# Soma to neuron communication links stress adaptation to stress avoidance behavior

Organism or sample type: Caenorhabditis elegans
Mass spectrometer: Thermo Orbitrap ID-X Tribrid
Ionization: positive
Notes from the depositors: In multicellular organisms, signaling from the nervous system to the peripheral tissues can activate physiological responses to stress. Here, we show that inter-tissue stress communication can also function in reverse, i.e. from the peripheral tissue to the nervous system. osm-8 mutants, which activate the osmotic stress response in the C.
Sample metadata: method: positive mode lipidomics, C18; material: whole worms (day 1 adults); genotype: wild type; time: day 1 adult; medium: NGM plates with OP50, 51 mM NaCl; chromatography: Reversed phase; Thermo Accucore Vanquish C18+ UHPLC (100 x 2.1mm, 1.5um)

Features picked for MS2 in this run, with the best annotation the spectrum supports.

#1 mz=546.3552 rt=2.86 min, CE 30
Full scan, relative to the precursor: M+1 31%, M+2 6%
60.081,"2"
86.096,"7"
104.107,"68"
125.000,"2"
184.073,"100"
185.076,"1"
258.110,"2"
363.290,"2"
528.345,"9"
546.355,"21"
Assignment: Level 3: LPC 20:3 | C28H52NO7P | [M+H]+. Double-bond position and branching are not determined.
Annotated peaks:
- 546.355 = precursor
- 528.345 = C28H51NO6P+ (H2O lost)
- 184.073 = C5H15NO4P+
- 104.107 = C5H14NO+
- 86.096 = C5H12N+

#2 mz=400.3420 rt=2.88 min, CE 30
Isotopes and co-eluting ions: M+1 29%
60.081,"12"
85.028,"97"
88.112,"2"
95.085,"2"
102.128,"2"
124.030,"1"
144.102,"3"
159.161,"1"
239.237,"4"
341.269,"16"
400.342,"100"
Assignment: Ion formula C23H46NO4+; adduct and structure open. Confidence 1.00.
Annotated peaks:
- 400.342 = precursor
- 341.269 = C20H37O4+ (C3H9N lost)
- 239.237 = C16H31O+
- 85.028 = C4H5O2+
- 60.081 = C3H10N+

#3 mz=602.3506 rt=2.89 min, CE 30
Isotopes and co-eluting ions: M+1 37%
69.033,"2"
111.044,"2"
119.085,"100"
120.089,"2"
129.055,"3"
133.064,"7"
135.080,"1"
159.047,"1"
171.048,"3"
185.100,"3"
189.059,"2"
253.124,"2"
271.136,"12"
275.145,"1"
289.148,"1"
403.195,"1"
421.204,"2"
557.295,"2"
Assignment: Unknown.

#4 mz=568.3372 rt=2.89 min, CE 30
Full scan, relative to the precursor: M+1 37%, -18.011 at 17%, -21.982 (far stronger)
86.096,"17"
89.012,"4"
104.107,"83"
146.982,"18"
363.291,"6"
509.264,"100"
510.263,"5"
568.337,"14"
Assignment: Likely formula C28H52NO7P ([M+Na]+, ion C28H52NNaO7P+). Confidence 0.94.
Annotated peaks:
- 568.337 = precursor
- 509.264 = C25H43NaO7P+ (C3H9N lost)
- 146.982 = C2H5NaO4P+
- 104.107 = C5H14NO+
- 86.096 = C5H12N+

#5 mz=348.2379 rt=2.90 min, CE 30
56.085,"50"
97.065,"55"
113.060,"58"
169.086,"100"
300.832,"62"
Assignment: Ion formula C17H34NO6+; adduct and structure open. Confidence 0.93.
Annotated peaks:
- 169.086 = C9H13O3+
- 113.060 = C6H9O2+
- 97.065 = C6H9O+

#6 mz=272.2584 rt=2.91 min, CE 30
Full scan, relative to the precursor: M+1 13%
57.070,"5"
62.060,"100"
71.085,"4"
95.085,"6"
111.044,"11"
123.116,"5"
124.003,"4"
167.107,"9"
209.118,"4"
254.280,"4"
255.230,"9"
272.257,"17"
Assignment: N-acylethanolamine; NAE 14:0; C16H33NO2; [M+H]+. The spectrum gives chain length, not branching or attachment site.
Annotated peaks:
- 272.257 = precursor
- 255.230 = C16H31O2+ (NH3 lost)
- 123.116 = C9H15+
- 95.085 = C7H11+
- 71.085 = C5H11+
- 62.060 = C2H8NO+
- 57.070 = C4H9+

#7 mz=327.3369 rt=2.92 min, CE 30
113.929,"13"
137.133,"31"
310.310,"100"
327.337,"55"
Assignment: Ion formula C20H43N2O+; adduct and structure open. Confidence 0.92.
Annotated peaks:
- 327.337 = precursor
- 310.310 = C20H40NO+ (NH3 lost)
- 137.133 = C10H17+
Structure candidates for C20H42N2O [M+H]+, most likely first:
- 10% N-(2-aminoethyl)octadecanamide, CCCCCCCCCCCCCCCCCC(=O)NCCN
- 90% none of these

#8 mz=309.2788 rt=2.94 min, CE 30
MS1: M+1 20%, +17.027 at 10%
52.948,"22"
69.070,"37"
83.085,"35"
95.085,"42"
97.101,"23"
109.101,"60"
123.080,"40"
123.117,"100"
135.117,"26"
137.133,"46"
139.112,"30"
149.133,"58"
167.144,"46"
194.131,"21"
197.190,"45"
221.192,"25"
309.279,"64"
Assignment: Ion formula C20H37O2+; adduct and structure open. Confidence 1.00.
Annotated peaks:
- 309.279 = precursor
- 197.190 = C13H25O+
- 167.144 = C11H19O+
- 149.133 = C11H17+
- 139.112 = C9H15O+
- 137.133 = C10H17+
- 135.117 = C10H15+
- 123.117 = C9H15+
- 123.080 = C8H11O+
- 109.101 = C8H13+
- 97.101 = C7H13+
- 95.085 = C7H11+
- 83.085 = C6H11+
- 69.070 = C5H9+

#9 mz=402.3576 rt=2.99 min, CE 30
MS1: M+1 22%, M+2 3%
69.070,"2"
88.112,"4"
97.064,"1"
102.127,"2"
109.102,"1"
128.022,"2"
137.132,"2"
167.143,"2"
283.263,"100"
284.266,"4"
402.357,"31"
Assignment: Ion formula C23H48NO4+; adduct and structure open. Confidence 0.98.
Annotated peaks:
- 402.357 = precursor
- 283.263 = C18H35O2+
- 88.112 = C5H14N+

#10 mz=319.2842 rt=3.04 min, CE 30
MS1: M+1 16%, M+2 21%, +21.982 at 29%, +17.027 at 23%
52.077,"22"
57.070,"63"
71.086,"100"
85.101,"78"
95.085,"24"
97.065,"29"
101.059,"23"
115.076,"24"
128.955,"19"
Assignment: Likely formula C18H38O4 ([M+H]+, ion C18H39O4+). Confidence 0.95.
Annotated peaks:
- 115.076 = C6H11O2+
- 101.059 = C5H9O2+
- 97.065 = C6H9O+
- 95.085 = C7H11+
- 85.101 = C6H13+
- 71.086 = C5H11+
- 57.070 = C4H9+

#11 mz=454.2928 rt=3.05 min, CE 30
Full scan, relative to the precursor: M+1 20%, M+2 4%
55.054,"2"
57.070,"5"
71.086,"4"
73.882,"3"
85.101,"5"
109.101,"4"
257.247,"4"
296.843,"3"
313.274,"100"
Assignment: lysophosphatidylethanolamine; LPE 16:0; C21H44NO7P; [M+H]+. Branching and the place of the chain on the backbone are not determined.
Annotated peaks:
- 313.274 = C19H37O3+
- 257.247 = C16H33O2+
- 85.101 = C6H13+
- 57.070 = C4H9+

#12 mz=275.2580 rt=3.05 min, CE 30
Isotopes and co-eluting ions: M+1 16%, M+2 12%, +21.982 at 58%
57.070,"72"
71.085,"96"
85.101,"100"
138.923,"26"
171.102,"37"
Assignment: Likely formula C16H34O3 ([M+H]+, ion C16H35O3+). Confidence 0.98.
Annotated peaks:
- 85.101 = C6H13+
- 71.085 = C5H11+
- 57.070 = C4H9+
Structure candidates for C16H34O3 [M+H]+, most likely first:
- 16% 2-(2-dodecoxyethoxy)ethanol, CCCCCCCCCCCCOCCOCCO
- 84% none of these

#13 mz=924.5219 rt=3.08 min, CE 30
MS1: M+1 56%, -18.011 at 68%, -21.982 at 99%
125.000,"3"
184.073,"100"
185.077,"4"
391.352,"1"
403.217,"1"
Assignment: Unknown.

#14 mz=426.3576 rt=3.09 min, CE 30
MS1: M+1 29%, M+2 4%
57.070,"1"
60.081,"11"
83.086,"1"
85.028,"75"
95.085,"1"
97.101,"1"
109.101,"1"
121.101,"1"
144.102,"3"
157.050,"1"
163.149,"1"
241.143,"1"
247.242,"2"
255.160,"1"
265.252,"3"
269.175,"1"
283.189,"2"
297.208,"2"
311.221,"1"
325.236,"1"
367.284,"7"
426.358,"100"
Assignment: Ion formula C25H48NO4+; adduct and structure open. Class: Fatty Acyls. Confidence 1.00.
Annotated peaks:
- 426.358 = precursor
- 367.284 = C22H39O4+ (C3H9N lost)
- 265.252 = C18H33O+
- 144.102 = C7H14NO2+
- 85.028 = C4H5O2+
- 60.081 = C3H10N+

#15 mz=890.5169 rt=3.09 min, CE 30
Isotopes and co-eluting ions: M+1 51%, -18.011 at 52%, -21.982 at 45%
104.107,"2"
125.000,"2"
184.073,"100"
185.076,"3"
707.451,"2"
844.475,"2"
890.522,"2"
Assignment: Not annotated.

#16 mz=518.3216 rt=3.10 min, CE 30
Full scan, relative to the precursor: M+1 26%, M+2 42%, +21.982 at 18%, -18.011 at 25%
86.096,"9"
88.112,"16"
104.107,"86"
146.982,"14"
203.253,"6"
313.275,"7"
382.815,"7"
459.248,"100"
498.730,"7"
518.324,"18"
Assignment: [M+Na]+ of LPC 16:0, C24H50NO7P; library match, given at the level the spectrum supports.
Annotated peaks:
- 518.324 = precursor
- 459.248 = C21H41NaO7P+ (C3H9N lost)
- 146.982 = C2H5NaO4P+
- 104.107 = C5H14NO+
- 86.096 = C5H12N+

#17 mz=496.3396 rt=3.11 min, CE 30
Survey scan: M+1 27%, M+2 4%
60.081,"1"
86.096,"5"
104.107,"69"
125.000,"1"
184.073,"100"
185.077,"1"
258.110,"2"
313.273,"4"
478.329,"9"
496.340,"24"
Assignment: LPC 16:0, C24H50NO7P, [M+H]+; lysophosphatidylcholine by its class-specific fragments.
Annotated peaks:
- 496.340 = precursor
- 478.329 = C24H49NO6P+ (H2O lost)
- 184.073 = C5H15NO4P+
- 104.107 = C5H14NO+
- 86.096 = C5H12N+

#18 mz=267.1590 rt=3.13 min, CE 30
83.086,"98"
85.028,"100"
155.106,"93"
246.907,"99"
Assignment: Ion formula C15H23O4+; adduct and structure open. Confidence 0.99.
Annotated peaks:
- 155.106 = C9H15O2+
- 85.028 = C4H5O2+
- 83.086 = C6H11+

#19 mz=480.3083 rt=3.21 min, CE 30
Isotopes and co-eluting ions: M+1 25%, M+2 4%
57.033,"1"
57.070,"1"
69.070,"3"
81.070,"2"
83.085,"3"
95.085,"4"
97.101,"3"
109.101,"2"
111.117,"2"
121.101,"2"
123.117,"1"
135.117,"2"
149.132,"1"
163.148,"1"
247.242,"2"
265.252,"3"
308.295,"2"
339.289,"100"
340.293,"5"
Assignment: lysophosphatidylethanolamine; LPE 18:1; C23H46NO7P; [M+H]+.
Annotated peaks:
- 339.289 = C21H39O3+

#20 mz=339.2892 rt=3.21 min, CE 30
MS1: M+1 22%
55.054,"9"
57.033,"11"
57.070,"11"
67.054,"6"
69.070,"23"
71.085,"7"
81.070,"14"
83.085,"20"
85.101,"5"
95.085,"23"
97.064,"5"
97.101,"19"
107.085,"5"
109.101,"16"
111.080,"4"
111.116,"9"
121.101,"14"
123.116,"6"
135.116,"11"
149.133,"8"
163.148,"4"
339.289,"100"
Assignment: Ion formula C21H39O3+; adduct and structure open. May be an in-source fragment. Confidence 1.00.
Annotated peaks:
- 339.289 = precursor
- 163.148 = C12H19+
- 149.133 = C11H17+
- 135.116 = C10H15+
- 123.116 = C9H15+
- 121.101 = C9H13+
- 111.116 = C8H15+
- 111.080 = C7H11O+
- 109.101 = C8H13+
- 107.085 = C8H11+
- 97.101 = C7H13+
- 97.064 = C6H9O+
- 95.085 = C7H11+
- 85.101 = C6H13+
- 83.085 = C6H11+
- 81.070 = C6H9+
- 71.085 = C5H11+
- 69.070 = C5H9+
- 67.054 = C5H7+
- 57.070 = C4H9+
- 57.033 = C3H5O+
- 55.054 = C4H7+

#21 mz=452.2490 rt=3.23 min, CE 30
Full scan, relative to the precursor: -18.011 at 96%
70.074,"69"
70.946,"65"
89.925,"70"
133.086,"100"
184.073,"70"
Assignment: No confident match or formula.

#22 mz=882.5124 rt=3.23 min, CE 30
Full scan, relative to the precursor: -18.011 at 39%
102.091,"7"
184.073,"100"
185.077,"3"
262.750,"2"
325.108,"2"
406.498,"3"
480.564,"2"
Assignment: No annotation.

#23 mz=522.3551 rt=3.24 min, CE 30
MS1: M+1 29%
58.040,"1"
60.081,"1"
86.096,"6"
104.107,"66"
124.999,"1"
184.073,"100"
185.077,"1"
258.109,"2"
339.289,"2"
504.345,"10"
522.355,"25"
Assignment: Fragments are those of a lysophosphatidylcholine. Mass fits LPC 18:1, C26H52NO7P, as [M+H]+. The chain is known only by its carbons and double bonds.
Annotated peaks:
- 522.355 = precursor
- 504.345 = C26H51NO6P+ (H2O lost)
- 184.073 = C5H15NO4P+
- 104.107 = C5H14NO+
- 86.096 = C5H12N+

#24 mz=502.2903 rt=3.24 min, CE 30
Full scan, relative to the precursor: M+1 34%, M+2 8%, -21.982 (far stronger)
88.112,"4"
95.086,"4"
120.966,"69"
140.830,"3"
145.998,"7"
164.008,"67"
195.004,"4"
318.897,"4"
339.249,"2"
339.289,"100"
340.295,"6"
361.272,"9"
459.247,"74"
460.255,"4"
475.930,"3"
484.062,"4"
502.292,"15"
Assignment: Likely formula C23H46NO7P ([M+Na]+, ion C23H46NNaO7P+). Class: Glycerophospholipids. Confidence 0.99.
Annotated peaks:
- 502.292 = precursor
- 459.247 = C21H41NaO7P+ (C2H5N lost)
- 339.289 = C21H39O3+
- 164.008 = C2H8NNaO4P+
- 145.998 = C2H6NNaO3P+
- 88.112 = C5H14N+

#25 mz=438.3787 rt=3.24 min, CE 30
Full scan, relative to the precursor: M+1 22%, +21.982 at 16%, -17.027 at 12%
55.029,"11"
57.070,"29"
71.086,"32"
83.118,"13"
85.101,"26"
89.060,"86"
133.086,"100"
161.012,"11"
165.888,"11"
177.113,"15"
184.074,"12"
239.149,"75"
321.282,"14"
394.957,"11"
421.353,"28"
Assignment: Likely formula C23H48O6 ([M+NH4]+, ion C23H52NO6+). Confidence 0.96.
Annotated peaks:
- 239.149 = C10H23O6+
- 85.101 = C6H13+
- 71.086 = C5H11+
- 57.070 = C4H9+
Structure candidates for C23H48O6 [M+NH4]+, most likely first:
- 30% 2-[2-[2-[2-(2-tridecoxyethoxy)ethoxy]ethoxy]ethoxy]ethanol, CCCCCCCCCCCCCOCCOCCOCCOCCOCCO
- 70% none of these
